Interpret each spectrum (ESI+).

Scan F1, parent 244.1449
high: 244.1449 [C14H18N3O+ (precursor)], 86.0966 [C5H12N+ (C9H6N2O lost)], 227.1182 [C14H15N2O+ (NH3 lost)]
mid: 70.0656 [C4H8N+ (C10H10N2O lost)], 131.1185, 120.0808 [C8H10N+ (C6H8N2O lost)], 128.1073 [C7H14NO+ (C7H4N2 lost)], 84.0808 [C5H10N+ (C9H8N2O lost)], 109.0648 [C7H9O+ (C7H9N3 lost)], 213.1025 [C13H13N2O+ (CH5N lost)], 72.0810 [C4H10N+ (C10H8N2O lost)], 97.0761 [C5H9N2+ (C9H9NO lost)], 101.0598, 226.1031
ID: Ion formula probably C14H18N3O+. Confidence 0.88. tR 2.1 min.

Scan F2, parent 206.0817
high: 118.0654 [C8H8N+ (C3H4O3 lost)]
mid: 131.0495 [C9H7O+ (C2H5NO2 lost)], 70.0656 [C4H8N+ (C7H4O3 lost)], 188.0708 [C11H10NO2+ (H2O lost)], 112.0760
low: 164.0706 [C9H10NO2+ (C2H2O lost)]
ID: C11H12NO3+; most likely C11H11NO3 as [M+H]+. No structure assigned. Confidence 0.95. tR 2.5 min.

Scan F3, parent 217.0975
high: 217.0975 [C12H13N2O2+ (precursor)]
mid: 172.0761 [C11H10NO+ (CH3NO lost)]
low: 134.0604 [C8H8NO+ (C4H5NO lost)], 200.0706 [C12H10NO2+ (NH3 lost)], 113.0599 [C6H9O2+ (C6H4N2 lost)], 155.1068, 201.1115, 200.1078, 56.0500 [C3H6N+ (C9H7NO2 lost)], 111.0442 [C6H7O2+ (C6H6N2 lost)], 199.0876 [C12H11N2O+ (H2O lost)], 183.1020, 105.0700 [C8H9+ (C4H4N2O2 lost)], 97.0650 [C6H9O+ (C6H4N2O lost)]
ID: C12H13N2O2+; most likely C12H12N2O2 as [M+H]+. No structure assigned. Confidence 0.88. tR 2.8 min.

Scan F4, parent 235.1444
high: 105.0702 [C8H9+ (C5H10N2O2 lost)], 235.1449 [C13H19N2O2+ (precursor)], 122.0966 [C8H12N+ (C5H7NO2 lost)], 218.1537, 218.1171, 217.1340 [C13H17N2O+ (H2O lost)], 179.1183 [C10H15N2O+ (C3H4O lost)], 162.0916 [C10H12NO+ (C3H7NO lost)], 207.1503 [C12H19N2O+ (CO lost)], 70.0656 [C4H8N+ (C9H11NO2 lost)], 176.1076 [C11H14NO+ (C2H5NO lost)], 217.0994, 206.1541, 193.1343 [C11H17N2O+ (C2H2O lost)]
ID: C13H19N2O2+; most likely C13H18N2O2 as [M+H]+. No structure assigned. Confidence 0.96. tR 3.0 min.

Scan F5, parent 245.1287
high: 158.0967 [C11H12N+ (C3H5NO2 lost)], 169.0862, 200.1075 [C13H14NO+ (CH3NO lost)], 227.0819, 199.0869 [C12H11N2O+ (C2H6O lost)], 109.0650 [C7H9O+ (C7H8N2O lost)], 245.1271 [C14H17N2O2+ (precursor)]
mid: 123.0809 [C8H11O+ (C6H6N2O lost)], 203.1182 [C12H15N2O+ (C2H2O lost)], 228.1025 [C14H14NO2+ (NH3 lost)], 170.0895, 91.0545 [C7H7+ (C7H10N2O2 lost)], 101.0598 [C5H9O2+ (C9H8N2 lost)], 167.1067 [C10H15O2+ (C4H2N2 lost)]
ID: The ion is C14H17N2O2+. This ion alone may not settle the call. Confidence 0.90. tR 3.3 min.

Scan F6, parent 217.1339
high: 217.1342 [C13H17N2O+ (precursor)]
mid: 150.0916 [C9H12NO+ (C4H5N lost)], 158.0967 [C11H12N+ (C2H5NO lost)], 123.0808 [C8H11O+ (C5H6N2 lost)], 200.1079 [C13H14NO+ (NH3 lost)], 172.1123 [C12H14N+ (CH3NO lost)]
low: 175.0870 [C10H11N2O+ (C3H6 lost)], 155.0708, 174.1285 [C12H16N+ (HNCO lost)], 189.1393 [C12H17N2+ (CO lost)], 91.0543 [C7H7+ (C6H10N2O lost)], 95.0857 [C7H11+ (C6H6N2O lost)], 190.1222 [C12H16NO+ (HCN lost)], 161.1077 [C10H13N2+ (C3H4O lost)]
ID: C13H17N2O+; most likely C13H16N2O as [M+H]+. No structure assigned. Confidence 0.84. tR 3.6 min.

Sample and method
Organism or sample type: Homo sapiens
Mass spectrometer: Q Exactive
Preparation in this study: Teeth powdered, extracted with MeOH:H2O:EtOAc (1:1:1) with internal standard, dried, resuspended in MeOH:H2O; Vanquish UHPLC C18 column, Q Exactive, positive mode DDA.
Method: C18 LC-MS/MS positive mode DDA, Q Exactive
Material: tooth crown (enamel and dentin)
Treatment: hydrogen peroxide bleaching
Data set: phase 3 300 human teeth samples
Repository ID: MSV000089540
